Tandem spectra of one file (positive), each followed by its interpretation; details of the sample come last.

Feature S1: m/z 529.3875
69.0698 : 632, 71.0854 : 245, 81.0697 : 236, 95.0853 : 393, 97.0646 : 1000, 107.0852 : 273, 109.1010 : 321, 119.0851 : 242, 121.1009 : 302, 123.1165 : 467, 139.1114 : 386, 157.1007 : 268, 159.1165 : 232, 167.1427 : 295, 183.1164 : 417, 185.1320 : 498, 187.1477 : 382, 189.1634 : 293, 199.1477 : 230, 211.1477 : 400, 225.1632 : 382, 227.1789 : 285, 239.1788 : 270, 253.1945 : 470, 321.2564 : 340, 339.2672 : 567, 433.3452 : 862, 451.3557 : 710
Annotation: Ion formula C33H53O5+; adduct and structure open. Retention time: 353 s.
Assigned peaks: m/z 69.0698 C5H9+; m/z 71.0854 C5H11+; m/z 81.0697 C6H9+; m/z 95.0853 C7H11+; m/z 97.0646 C6H9O+; m/z 107.0852 C8H11+; m/z 109.1010 C8H13+; m/z 119.0851 C9H11+; m/z 123.1165 C9H15+; m/z 139.1114 C9H15O+; m/z 157.1007 C12H13+; m/z 159.1165 C12H15+; m/z 167.1427 C11H19O+; m/z 183.1164 C14H15+; m/z 185.1320 C14H17+; m/z 187.1477 C14H19+; m/z 189.1634 C14H21+; m/z 199.1477 C15H19+; m/z 211.1477 C16H19+; m/z 225.1632 C17H21+; m/z 227.1789 C17H23+; m/z 239.1788 C18H23+; m/z 253.1945 C19H25+; m/z 321.2564 C24H33+; m/z 339.2672 C24H35O+; m/z 433.3452 C31H45O+; m/z 451.3557 C31H47O2+

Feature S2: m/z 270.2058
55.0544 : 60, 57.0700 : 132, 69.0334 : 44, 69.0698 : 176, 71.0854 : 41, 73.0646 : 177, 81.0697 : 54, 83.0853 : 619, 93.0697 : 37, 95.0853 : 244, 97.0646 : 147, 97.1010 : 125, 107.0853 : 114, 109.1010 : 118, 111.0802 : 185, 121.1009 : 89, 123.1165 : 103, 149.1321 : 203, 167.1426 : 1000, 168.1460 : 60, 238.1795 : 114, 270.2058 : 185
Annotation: Ion formula C15H28NO3+; adduct and structure open. Retention time: 354 s.
Assigned peaks: m/z 55.0544 C4H7+; m/z 57.0700 C4H9+; m/z 69.0334 C4H5O+; m/z 69.0698 C5H9+; m/z 71.0854 C5H11+; m/z 73.0646 C4H9O+; m/z 81.0697 C6H9+; m/z 83.0853 C6H11+; m/z 95.0853 C7H11+; m/z 97.0646 C6H9O+; m/z 97.1010 C7H13+; m/z 107.0853 C8H11+; m/z 109.1010 C8H13+; m/z 111.0802 C7H11O+; m/z 123.1165 C9H15+; m/z 149.1321 C11H17+; m/z 167.1426 C11H19O+; m/z 238.1795 C14H24NO2+; m/z 270.2058 C15H28NO3+ (precursor)

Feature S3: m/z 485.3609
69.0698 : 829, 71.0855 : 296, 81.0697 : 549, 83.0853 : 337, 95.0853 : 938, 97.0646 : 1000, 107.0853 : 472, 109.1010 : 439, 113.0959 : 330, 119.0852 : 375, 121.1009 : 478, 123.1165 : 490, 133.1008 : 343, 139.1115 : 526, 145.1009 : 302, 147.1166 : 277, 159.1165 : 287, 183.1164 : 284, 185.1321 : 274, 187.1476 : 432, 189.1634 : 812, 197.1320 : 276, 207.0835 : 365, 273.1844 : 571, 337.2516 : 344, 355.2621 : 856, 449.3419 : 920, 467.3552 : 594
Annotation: Ion formula C31H49O4+; adduct and structure open. Retention time: 355 s.
Assigned peaks: m/z 69.0698 C5H9+; m/z 71.0855 C5H11+; m/z 81.0697 C6H9+; m/z 83.0853 C6H11+; m/z 95.0853 C7H11+; m/z 97.0646 C6H9O+; m/z 107.0853 C8H11+; m/z 109.1010 C8H13+; m/z 113.0959 C7H13O+; m/z 119.0852 C9H11+; m/z 123.1165 C9H15+; m/z 133.1008 C10H13+; m/z 139.1115 C9H15O+; m/z 145.1009 C11H13+; m/z 147.1166 C11H15+; m/z 159.1165 C12H15+; m/z 183.1164 C14H15+; m/z 185.1321 C14H17+; m/z 187.1476 C14H19+; m/z 189.1634 C14H21+; m/z 197.1320 C15H17+; m/z 273.1844 C18H25O2+; m/z 337.2516 C24H33O+; m/z 355.2621 C24H35O2+; m/z 449.3419 C31H45O2+

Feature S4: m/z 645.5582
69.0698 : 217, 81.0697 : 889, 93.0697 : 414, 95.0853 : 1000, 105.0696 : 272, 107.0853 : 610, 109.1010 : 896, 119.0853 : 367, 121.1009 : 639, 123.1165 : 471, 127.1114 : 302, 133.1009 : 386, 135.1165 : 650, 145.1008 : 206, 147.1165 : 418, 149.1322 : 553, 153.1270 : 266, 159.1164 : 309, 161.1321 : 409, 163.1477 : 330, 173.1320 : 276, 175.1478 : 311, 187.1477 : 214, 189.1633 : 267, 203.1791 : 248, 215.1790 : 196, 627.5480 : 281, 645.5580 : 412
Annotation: The ion is best explained as C45H73O2+. Retention time: 356 s.
Assigned peaks: m/z 69.0698 C5H9+; m/z 81.0697 C6H9+; m/z 93.0697 C7H9+; m/z 95.0853 C7H11+; m/z 105.0696 C8H9+; m/z 107.0853 C8H11+; m/z 109.1010 C8H13+; m/z 119.0853 C9H11+; m/z 123.1165 C9H15+; m/z 127.1114 C8H15O+; m/z 133.1009 C10H13+; m/z 135.1165 C10H15+; m/z 145.1008 C11H13+; m/z 147.1165 C11H15+; m/z 149.1322 C11H17+; m/z 153.1270 C10H17O+; m/z 159.1164 C12H15+; m/z 161.1321 C12H17+; m/z 163.1477 C12H19+; m/z 173.1320 C13H17+; m/z 175.1478 C13H19+; m/z 187.1477 C14H19+; m/z 189.1633 C14H21+; m/z 203.1791 C15H23+; m/z 215.1790 C16H23+; m/z 627.5480 C45H71O+; m/z 645.5580 C45H73O2+ (precursor)

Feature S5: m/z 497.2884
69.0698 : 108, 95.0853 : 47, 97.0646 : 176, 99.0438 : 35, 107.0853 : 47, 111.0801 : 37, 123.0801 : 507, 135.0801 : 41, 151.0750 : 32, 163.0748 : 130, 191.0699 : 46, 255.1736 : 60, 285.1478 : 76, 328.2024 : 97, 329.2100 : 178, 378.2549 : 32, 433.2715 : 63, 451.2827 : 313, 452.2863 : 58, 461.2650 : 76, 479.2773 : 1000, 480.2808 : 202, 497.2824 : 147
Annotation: Ion formula C30H41O6+; adduct and structure open. Retention time: 357 s.
Assigned peaks: m/z 69.0698 C5H9+; m/z 95.0853 C7H11+; m/z 97.0646 C6H9O+; m/z 107.0853 C8H11+; m/z 123.0801 C8H11O+; m/z 135.0801 C9H11O+; m/z 163.0748 C10H11O2+; m/z 191.0699 C11H11O3+; m/z 255.1736 C18H23O+; m/z 285.1478 C18H21O3+; m/z 329.2100 C21H29O3+; m/z 433.2715 C29H37O3+; m/z 451.2827 C29H39O4+; m/z 479.2773 C30H39O5+

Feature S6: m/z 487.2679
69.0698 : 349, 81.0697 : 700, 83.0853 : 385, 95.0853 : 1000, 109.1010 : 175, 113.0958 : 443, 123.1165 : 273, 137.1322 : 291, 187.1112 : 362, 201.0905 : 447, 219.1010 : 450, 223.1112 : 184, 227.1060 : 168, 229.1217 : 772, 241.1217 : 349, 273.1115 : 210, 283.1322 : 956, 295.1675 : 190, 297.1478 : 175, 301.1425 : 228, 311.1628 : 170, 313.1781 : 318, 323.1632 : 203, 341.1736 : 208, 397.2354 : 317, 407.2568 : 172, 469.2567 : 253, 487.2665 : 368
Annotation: Ion formula C28H39O7+; adduct and structure open. Retention time: 357 s.
Assigned peaks: m/z 69.0698 C5H9+; m/z 81.0697 C6H9+; m/z 83.0853 C6H11+; m/z 95.0853 C7H11+; m/z 109.1010 C8H13+; m/z 113.0958 C7H13O+; m/z 123.1165 C9H15+; m/z 137.1322 C10H17+; m/z 187.1112 C13H15O+; m/z 201.0905 C13H13O2+; m/z 219.1010 C13H15O3+; m/z 223.1112 C16H15O+; m/z 227.1060 C15H15O2+; m/z 229.1217 C15H17O2+; m/z 241.1217 C16H17O2+; m/z 273.1115 C16H17O4+; m/z 283.1322 C18H19O3+; m/z 297.1478 C19H21O3+; m/z 301.1425 C18H21O4+; m/z 311.1628 C20H23O3+; m/z 313.1781 C20H25O3+; m/z 323.1632 C21H23O3+; m/z 341.1736 C21H25O4+; m/z 397.2354 C25H33O4+; m/z 407.2568 C27H35O3+; m/z 469.2567 C28H37O6+; m/z 487.2665 C28H39O7+ (precursor)

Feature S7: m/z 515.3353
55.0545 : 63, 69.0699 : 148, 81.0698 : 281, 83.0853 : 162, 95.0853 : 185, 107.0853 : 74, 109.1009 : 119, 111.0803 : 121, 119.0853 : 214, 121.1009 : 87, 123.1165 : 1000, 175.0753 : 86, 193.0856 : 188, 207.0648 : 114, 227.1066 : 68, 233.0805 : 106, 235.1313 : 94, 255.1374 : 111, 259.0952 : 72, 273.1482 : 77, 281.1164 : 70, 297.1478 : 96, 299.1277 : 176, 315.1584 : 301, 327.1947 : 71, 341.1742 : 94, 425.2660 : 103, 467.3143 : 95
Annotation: Ion formula C31H47O6+; adduct and structure open. Retention time: 358 s.
Assigned peaks: m/z 55.0545 C4H7+; m/z 69.0699 C5H9+; m/z 81.0698 C6H9+; m/z 83.0853 C6H11+; m/z 95.0853 C7H11+; m/z 107.0853 C8H11+; m/z 109.1009 C8H13+; m/z 111.0803 C7H11O+; m/z 119.0853 C9H11+; m/z 123.1165 C9H15+; m/z 175.0753 C11H11O2+; m/z 193.0856 C11H13O3+; m/z 207.0648 C11H11O4+; m/z 227.1066 C15H15O2+; m/z 233.0805 C13H13O4+; m/z 255.1374 C17H19O2+; m/z 259.0952 C15H15O4+; m/z 273.1482 C17H21O3+; m/z 281.1164 C18H17O3+; m/z 297.1478 C19H21O3+; m/z 299.1277 C18H19O4+; m/z 315.1584 C19H23O4+; m/z 327.1947 C21H27O3+; m/z 341.1742 C21H25O4+; m/z 467.3143 C30H43O4+

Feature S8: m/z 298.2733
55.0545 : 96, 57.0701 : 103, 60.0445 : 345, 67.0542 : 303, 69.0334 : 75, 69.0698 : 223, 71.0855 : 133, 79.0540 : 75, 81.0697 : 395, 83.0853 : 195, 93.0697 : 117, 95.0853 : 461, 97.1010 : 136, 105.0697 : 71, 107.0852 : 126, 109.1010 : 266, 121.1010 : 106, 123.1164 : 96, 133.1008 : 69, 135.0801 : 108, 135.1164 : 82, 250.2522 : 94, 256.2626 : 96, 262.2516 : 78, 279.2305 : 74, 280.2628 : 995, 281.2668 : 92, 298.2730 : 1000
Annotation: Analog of SPB 17:1;O2; mass difference +12.0000, +C. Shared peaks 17, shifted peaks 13. So [M+H]+ of C18H35NO2. Treat the relationship as a lead only. Retention time: 358 s.
Assigned peaks: m/z 55.0545 C4H7+; m/z 57.0701 C4H9+; m/z 60.0445 C2H6NO+; m/z 67.0542 C5H7+; m/z 69.0334 C4H5O+; m/z 69.0698 C5H9+; m/z 71.0855 C5H11+; m/z 79.0540 C6H7+; m/z 81.0697 C6H9+; m/z 83.0853 C6H11+; m/z 93.0697 C7H9+; m/z 95.0853 C7H11+; m/z 97.1010 C7H13+; m/z 105.0697 C8H9+; m/z 107.0852 C8H11+; m/z 109.1010 C8H13+; m/z 123.1164 C9H15+; m/z 133.1008 C10H13+; m/z 135.1164 C10H15+; m/z 250.2522 C17H32N+; m/z 262.2516 C18H32N+; m/z 280.2628 C18H34NO+; m/z 298.2730 C18H36NO2+ (precursor)

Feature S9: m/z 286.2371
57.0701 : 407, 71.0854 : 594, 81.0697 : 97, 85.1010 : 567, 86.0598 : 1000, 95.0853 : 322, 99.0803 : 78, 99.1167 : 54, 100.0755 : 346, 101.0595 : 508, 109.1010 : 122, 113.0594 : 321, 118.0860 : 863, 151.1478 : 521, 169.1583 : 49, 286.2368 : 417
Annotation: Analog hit: Val-C9:0 | CCCCCCCCC(=O)NC(C(=O)O)C(C)C | [M+H]+ | delta +28.0313 | +C2H4. 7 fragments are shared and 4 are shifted. Ion C16H32NO3+, neutral C16H31NO3. The formula is firmer than the structure. Retention time: 358 s.
Assigned peaks: m/z 57.0701 C4H9+; m/z 71.0854 C5H11+; m/z 81.0697 C6H9+; m/z 85.1010 C6H13+; m/z 86.0598 C4H8NO+; m/z 95.0853 C7H11+; m/z 99.1167 C7H15+; m/z 100.0755 C5H10NO+; m/z 101.0595 C5H9O2+; m/z 109.1010 C8H13+; m/z 118.0860 C5H12NO2+; m/z 151.1478 C11H19+; m/z 169.1583 C11H21O+; m/z 286.2368 C16H32NO3+ (precursor)

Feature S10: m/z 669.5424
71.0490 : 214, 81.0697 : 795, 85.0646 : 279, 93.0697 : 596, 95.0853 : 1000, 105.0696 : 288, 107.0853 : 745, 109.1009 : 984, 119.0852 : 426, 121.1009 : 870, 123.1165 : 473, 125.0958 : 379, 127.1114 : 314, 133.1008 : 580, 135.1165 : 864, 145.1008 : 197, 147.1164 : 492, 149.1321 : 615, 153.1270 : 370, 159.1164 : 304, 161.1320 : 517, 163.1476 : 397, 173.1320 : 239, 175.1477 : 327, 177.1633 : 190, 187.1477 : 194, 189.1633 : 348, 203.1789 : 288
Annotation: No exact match. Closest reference: DG 36:6 ([M+H]+ 613.4827), shifted by +56.0626 (+C4H8). (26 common, 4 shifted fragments) Formula C43H72O5, [M+H]+. The scaffold is a hypothesis. Retention time: 359 s.
Assigned peaks: m/z 81.0697 C6H9+; m/z 93.0697 C7H9+; m/z 95.0853 C7H11+; m/z 105.0696 C8H9+; m/z 107.0853 C8H11+; m/z 109.1009 C8H13+; m/z 119.0852 C9H11+; m/z 123.1165 C9H15+; m/z 133.1008 C10H13+; m/z 135.1165 C10H15+; m/z 145.1008 C11H13+; m/z 147.1164 C11H15+; m/z 149.1321 C11H17+; m/z 159.1164 C12H15+; m/z 161.1320 C12H17+; m/z 163.1476 C12H19+; m/z 173.1320 C13H17+; m/z 175.1477 C13H19+; m/z 177.1633 C13H21+; m/z 187.1477 C14H19+; m/z 189.1633 C14H21+; m/z 203.1789 C15H23+

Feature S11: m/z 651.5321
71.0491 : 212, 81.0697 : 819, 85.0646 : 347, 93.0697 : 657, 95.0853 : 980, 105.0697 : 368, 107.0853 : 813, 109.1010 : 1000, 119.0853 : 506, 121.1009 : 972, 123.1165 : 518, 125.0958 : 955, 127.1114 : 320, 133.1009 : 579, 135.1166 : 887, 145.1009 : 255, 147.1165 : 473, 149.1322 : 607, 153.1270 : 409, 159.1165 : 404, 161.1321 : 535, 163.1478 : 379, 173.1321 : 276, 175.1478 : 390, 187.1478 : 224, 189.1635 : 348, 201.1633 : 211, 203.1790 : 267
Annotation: The ion is best explained as C43H71O4+. Retention time: 360 s.
Assigned peaks: m/z 71.0491 C4H7O+; m/z 81.0697 C6H9+; m/z 85.0646 C5H9O+; m/z 93.0697 C7H9+; m/z 95.0853 C7H11+; m/z 105.0697 C8H9+; m/z 107.0853 C8H11+; m/z 109.1010 C8H13+; m/z 119.0853 C9H11+; m/z 123.1165 C9H15+; m/z 125.0958 C8H13O+; m/z 127.1114 C8H15O+; m/z 133.1009 C10H13+; m/z 135.1166 C10H15+; m/z 145.1009 C11H13+; m/z 147.1165 C11H15+; m/z 149.1322 C11H17+; m/z 153.1270 C10H17O+; m/z 159.1165 C12H15+; m/z 161.1321 C12H17+; m/z 163.1478 C12H19+; m/z 173.1321 C13H17+; m/z 175.1478 C13H19+; m/z 187.1478 C14H19+; m/z 189.1635 C14H21+; m/z 201.1633 C15H21+; m/z 203.1790 C15H23+

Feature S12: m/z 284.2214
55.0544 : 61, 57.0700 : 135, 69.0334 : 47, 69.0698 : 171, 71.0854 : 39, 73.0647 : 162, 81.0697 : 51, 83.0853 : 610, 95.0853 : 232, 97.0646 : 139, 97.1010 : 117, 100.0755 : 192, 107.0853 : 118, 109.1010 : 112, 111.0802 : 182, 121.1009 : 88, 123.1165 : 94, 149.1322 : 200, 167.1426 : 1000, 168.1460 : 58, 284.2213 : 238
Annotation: Ion formula C16H30NO3+; adduct and structure open. Retention time: 361 s.
Assigned peaks: m/z 55.0544 C4H7+; m/z 57.0700 C4H9+; m/z 69.0334 C4H5O+; m/z 69.0698 C5H9+; m/z 73.0647 C4H9O+; m/z 81.0697 C6H9+; m/z 83.0853 C6H11+; m/z 95.0853 C7H11+; m/z 97.0646 C6H9O+; m/z 97.1010 C7H13+; m/z 100.0755 C5H10NO+; m/z 107.0853 C8H11+; m/z 109.1010 C8H13+; m/z 111.0802 C7H11O+; m/z 123.1165 C9H15+; m/z 149.1322 C11H17+; m/z 167.1426 C11H19O+; m/z 284.2213 C16H30NO3+ (precursor)

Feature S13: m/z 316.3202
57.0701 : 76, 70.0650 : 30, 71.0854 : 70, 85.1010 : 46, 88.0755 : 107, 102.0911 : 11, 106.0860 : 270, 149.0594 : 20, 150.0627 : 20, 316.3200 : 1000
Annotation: Ion formula C19H42NO2+; adduct and structure open. Retention time: 362 s.
Assigned peaks: m/z 57.0701 C4H9+; m/z 71.0854 C5H11+; m/z 85.1010 C6H13+; m/z 316.3200 C19H42NO2+ (precursor)

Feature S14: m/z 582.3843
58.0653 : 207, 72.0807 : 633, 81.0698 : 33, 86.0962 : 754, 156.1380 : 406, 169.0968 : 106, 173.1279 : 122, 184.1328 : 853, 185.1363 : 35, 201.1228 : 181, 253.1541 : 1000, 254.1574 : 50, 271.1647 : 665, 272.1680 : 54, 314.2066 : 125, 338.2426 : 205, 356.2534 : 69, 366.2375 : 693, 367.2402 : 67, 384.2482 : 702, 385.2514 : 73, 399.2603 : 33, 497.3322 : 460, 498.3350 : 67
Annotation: Ion C29H52N5O7+; neutral C29H51N5O7, RDBE 7; structure open. Retention time: 365 s.
Assigned peaks: m/z 58.0653 C3H8N+; m/z 72.0807 C4H10N+; m/z 86.0962 C5H12N+; m/z 156.1380 C9H18NO+; m/z 169.0968 C8H13N2O2+; m/z 173.1279 C8H17N2O2+; m/z 184.1328 C10H18NO2+; m/z 201.1228 C9H17N2O3+; m/z 253.1541 C13H21N2O3+; m/z 271.1647 C13H23N2O4+; m/z 314.2066 C15H28N3O4+; m/z 338.2426 C18H32N3O3+; m/z 356.2534 C18H34N3O4+; m/z 366.2375 C19H32N3O4+; m/z 384.2482 C19H34N3O5+; m/z 497.3322 C25H45N4O6+

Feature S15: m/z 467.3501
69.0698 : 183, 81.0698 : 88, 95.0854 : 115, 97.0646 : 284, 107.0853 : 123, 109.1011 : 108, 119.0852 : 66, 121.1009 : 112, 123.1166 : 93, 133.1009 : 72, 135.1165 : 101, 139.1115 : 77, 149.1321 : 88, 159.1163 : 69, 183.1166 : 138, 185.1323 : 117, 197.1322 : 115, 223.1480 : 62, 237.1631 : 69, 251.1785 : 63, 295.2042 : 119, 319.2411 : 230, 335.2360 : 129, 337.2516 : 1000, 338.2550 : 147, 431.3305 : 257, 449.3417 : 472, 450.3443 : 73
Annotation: Ion formula C31H47O3+; adduct and structure open. Retention time: 366 s.
Assigned peaks: m/z 69.0698 C5H9+; m/z 81.0698 C6H9+; m/z 95.0854 C7H11+; m/z 97.0646 C6H9O+; m/z 107.0853 C8H11+; m/z 109.1011 C8H13+; m/z 119.0852 C9H11+; m/z 123.1166 C9H15+; m/z 133.1009 C10H13+; m/z 135.1165 C10H15+; m/z 139.1115 C9H15O+; m/z 149.1321 C11H17+; m/z 159.1163 C12H15+; m/z 183.1166 C14H15+; m/z 185.1323 C14H17+; m/z 197.1322 C15H17+; m/z 223.1480 C17H19+; m/z 237.1631 C18H21+; m/z 251.1785 C19H23+; m/z 295.2042 C21H27O+; m/z 319.2411 C24H31+; m/z 335.2360 C24H31O+; m/z 337.2516 C24H33O+; m/z 431.3305 C31H43O+; m/z 449.3417 C31H45O2+

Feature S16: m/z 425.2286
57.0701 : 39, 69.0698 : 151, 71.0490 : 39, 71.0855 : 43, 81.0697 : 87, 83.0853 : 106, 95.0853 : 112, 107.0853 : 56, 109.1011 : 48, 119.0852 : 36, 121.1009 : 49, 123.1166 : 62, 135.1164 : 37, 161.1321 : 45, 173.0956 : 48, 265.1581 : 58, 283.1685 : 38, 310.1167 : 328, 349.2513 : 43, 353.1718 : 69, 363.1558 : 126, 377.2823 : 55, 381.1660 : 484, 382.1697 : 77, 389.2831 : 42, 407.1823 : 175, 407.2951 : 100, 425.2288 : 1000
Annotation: Likely formula C24H34O5 ([M+Na]+, ion C24H34NaO5+). Retention time: 366 s.
Assigned peaks: m/z 57.0701 C4H9+; m/z 69.0698 C5H9+; m/z 71.0490 C4H7O+; m/z 71.0855 C5H11+; m/z 81.0697 C6H9+; m/z 83.0853 C6H11+; m/z 95.0853 C7H11+; m/z 107.0853 C8H11+; m/z 109.1011 C8H13+; m/z 119.0852 C9H11+; m/z 123.1166 C9H15+; m/z 135.1164 C10H15+; m/z 161.1321 C12H17+; m/z 173.0956 C12H13O+; m/z 265.1581 C19H21O+; m/z 283.1685 C19H23O2+; m/z 310.1167 C17H19NaO4+•; m/z 353.1718 C20H26NaO4+; m/z 381.1660 C21H26NaO5+; m/z 425.2288 C24H34NaO5+ (precursor)

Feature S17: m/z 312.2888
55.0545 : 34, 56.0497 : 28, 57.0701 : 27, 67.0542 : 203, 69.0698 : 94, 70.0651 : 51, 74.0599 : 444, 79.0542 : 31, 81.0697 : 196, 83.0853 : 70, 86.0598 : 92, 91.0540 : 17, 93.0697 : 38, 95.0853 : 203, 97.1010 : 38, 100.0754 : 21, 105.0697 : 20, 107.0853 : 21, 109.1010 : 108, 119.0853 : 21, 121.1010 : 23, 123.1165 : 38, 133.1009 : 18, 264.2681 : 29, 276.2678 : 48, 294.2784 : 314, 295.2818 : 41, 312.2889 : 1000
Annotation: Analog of SPB 17:1;O2; mass difference +26.0157, +C2H2. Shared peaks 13, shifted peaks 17. Likely C19H37NO2, observed as [M+H]+. The link is tentative. Retention time: 367 s.
Assigned peaks: m/z 55.0545 C4H7+; m/z 56.0497 C3H6N+; m/z 57.0701 C4H9+; m/z 67.0542 C5H7+; m/z 69.0698 C5H9+; m/z 70.0651 C4H8N+; m/z 74.0599 C3H8NO+; m/z 79.0542 C6H7+; m/z 81.0697 C6H9+; m/z 83.0853 C6H11+; m/z 86.0598 C4H8NO+; m/z 91.0540 C7H7+; m/z 93.0697 C7H9+; m/z 95.0853 C7H11+; m/z 97.1010 C7H13+; m/z 100.0754 C5H10NO+; m/z 105.0697 C8H9+; m/z 107.0853 C8H11+; m/z 109.1010 C8H13+; m/z 119.0853 C9H11+; m/z 123.1165 C9H15+; m/z 133.1009 C10H13+; m/z 264.2681 C18H34N+; m/z 276.2678 C19H34N+; m/z 294.2784 C19H36NO+; m/z 312.2889 C19H38NO2+ (precursor)

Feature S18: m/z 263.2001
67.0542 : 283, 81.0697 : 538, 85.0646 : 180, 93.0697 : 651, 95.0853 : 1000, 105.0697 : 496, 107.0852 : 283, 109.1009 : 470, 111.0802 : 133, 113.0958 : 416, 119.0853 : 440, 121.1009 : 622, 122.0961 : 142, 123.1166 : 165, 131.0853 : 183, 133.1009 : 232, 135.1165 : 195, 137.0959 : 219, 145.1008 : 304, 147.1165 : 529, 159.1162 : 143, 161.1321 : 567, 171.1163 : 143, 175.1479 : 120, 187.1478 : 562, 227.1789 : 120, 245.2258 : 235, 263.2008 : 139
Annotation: Ion formula C17H27O2+; adduct and structure open. Retention time: 367 s.
Assigned peaks: m/z 67.0542 C5H7+; m/z 81.0697 C6H9+; m/z 85.0646 C5H9O+; m/z 93.0697 C7H9+; m/z 95.0853 C7H11+; m/z 105.0697 C8H9+; m/z 107.0852 C8H11+; m/z 109.1009 C8H13+; m/z 111.0802 C7H11O+; m/z 113.0958 C7H13O+; m/z 119.0853 C9H11+; m/z 123.1166 C9H15+; m/z 131.0853 C10H11+; m/z 133.1009 C10H13+; m/z 135.1165 C10H15+; m/z 137.0959 C9H13O+; m/z 145.1008 C11H13+; m/z 147.1165 C11H15+; m/z 159.1162 C12H15+; m/z 161.1321 C12H17+; m/z 175.1479 C13H19+; m/z 187.1478 C14H19+; m/z 227.1789 C17H23+; m/z 263.2008 C17H27O2+ (precursor)

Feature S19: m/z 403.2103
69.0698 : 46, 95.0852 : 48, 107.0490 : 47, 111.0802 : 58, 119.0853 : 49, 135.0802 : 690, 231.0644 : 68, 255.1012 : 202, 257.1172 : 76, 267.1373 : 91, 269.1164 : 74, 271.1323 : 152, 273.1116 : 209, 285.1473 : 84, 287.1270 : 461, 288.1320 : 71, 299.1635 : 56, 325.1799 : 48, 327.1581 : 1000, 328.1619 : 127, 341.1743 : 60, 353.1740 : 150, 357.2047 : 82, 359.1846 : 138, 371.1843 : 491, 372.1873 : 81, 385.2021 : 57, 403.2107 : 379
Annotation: Ion formula C23H31O6+; adduct and structure open. Retention time: 369 s.
Assigned peaks: m/z 69.0698 C5H9+; m/z 95.0852 C7H11+; m/z 107.0490 C7H7O+; m/z 111.0802 C7H11O+; m/z 119.0853 C9H11+; m/z 135.0802 C9H11O+; m/z 231.0644 C13H11O4+; m/z 255.1012 C16H15O3+; m/z 257.1172 C16H17O3+; m/z 267.1373 C18H19O2+; m/z 269.1164 C17H17O3+; m/z 271.1323 C17H19O3+; m/z 273.1116 C16H17O4+; m/z 285.1473 C18H21O3+; m/z 287.1270 C17H19O4+; m/z 299.1635 C19H23O3+; m/z 325.1799 C21H25O3+; m/z 327.1581 C20H23O4+; m/z 341.1743 C21H25O4+; m/z 353.1740 C22H25O4+; m/z 357.2047 C22H29O4+; m/z 359.1846 C21H27O5+; m/z 371.1843 C22H27O5+; m/z 403.2107 C23H31O6+ (precursor)

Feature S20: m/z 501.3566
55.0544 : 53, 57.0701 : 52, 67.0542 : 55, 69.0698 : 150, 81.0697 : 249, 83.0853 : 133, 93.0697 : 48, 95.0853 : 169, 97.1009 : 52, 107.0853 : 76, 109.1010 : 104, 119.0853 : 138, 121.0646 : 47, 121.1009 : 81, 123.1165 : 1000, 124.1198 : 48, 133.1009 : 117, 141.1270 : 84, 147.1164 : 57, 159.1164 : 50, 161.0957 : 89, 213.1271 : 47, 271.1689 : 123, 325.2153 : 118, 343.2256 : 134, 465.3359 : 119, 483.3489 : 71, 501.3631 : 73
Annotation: Ion formula C31H49O5+; adduct and structure open. Retention time: 369 s.
Assigned peaks: m/z 55.0544 C4H7+; m/z 57.0701 C4H9+; m/z 67.0542 C5H7+; m/z 69.0698 C5H9+; m/z 81.0697 C6H9+; m/z 83.0853 C6H11+; m/z 93.0697 C7H9+; m/z 95.0853 C7H11+; m/z 97.1009 C7H13+; m/z 107.0853 C8H11+; m/z 109.1010 C8H13+; m/z 119.0853 C9H11+; m/z 121.0646 C8H9O+; m/z 123.1165 C9H15+; m/z 133.1009 C10H13+; m/z 141.1270 C9H17O+; m/z 147.1164 C11H15+; m/z 159.1164 C12H15+; m/z 161.0957 C11H13O+; m/z 213.1271 C15H17O+; m/z 271.1689 C18H23O2+; m/z 325.2153 C22H29O2+; m/z 343.2256 C22H31O3+; m/z 465.3359 C31H45O3+

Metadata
Species: Alternaria
Instrument: Q Exactive
Preparation in this study: 3 weeks solid Cheerios culture, ethyl acetate extraction, resuspended in 9:1 methanol-water with sulfadimethoxine; Vanquish C18 (Kinetex) reverse phase, Q Exactive Plus, positive ESI.
Method: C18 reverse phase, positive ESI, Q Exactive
Extract: ethyl acetate
Material: fungal culture extract
Time: 3 weeks
Project: Chemical and Genetic Fungal Diversity
